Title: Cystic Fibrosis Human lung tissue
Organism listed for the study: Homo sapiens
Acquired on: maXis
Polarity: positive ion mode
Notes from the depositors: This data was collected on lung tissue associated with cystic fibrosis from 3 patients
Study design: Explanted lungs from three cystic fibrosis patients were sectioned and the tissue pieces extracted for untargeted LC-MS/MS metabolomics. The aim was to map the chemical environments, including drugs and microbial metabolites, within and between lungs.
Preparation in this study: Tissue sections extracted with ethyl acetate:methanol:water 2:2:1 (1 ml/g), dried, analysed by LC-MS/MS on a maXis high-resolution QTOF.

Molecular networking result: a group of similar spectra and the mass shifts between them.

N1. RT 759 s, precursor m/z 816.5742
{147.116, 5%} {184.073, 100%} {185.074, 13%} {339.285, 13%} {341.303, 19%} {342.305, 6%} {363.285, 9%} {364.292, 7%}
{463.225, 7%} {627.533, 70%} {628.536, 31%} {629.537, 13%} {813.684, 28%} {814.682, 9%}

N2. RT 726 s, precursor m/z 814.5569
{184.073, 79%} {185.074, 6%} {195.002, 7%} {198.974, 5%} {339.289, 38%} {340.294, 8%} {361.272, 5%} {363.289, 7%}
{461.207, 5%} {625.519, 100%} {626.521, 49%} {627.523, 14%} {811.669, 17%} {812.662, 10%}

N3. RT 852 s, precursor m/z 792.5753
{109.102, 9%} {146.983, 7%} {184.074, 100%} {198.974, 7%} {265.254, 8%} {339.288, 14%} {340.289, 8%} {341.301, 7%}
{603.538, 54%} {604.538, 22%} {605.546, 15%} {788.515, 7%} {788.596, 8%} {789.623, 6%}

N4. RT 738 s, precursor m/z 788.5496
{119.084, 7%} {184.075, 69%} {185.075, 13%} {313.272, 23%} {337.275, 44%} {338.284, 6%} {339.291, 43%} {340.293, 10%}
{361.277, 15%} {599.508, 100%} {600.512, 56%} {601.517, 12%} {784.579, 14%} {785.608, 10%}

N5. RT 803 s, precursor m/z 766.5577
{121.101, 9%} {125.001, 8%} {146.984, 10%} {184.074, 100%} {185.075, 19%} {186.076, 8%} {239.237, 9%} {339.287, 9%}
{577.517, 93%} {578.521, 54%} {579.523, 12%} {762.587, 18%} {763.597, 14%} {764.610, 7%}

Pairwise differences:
N2 to N1: +2.017, +H2
N4 to N2: +26.007, +C2H2
N4 to N3: +4.026, +H4
N5 to N3: +26.018, +C2H2

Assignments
N1: phosphatidylglycerol (or its isomer BMP); PG 38:4; C44H79O10P; [M+NH4]+.
N2: Fragments are those of a phosphatidylglycerol (or its isomer BMP). Mass fits PG 38:5, C44H77O10P, as [M+NH4]+.
N4: The ion is C42H79NO10P+.
N3: The ion is C42H83NO10P+.
N5: The ion is C40H81NO10P+.
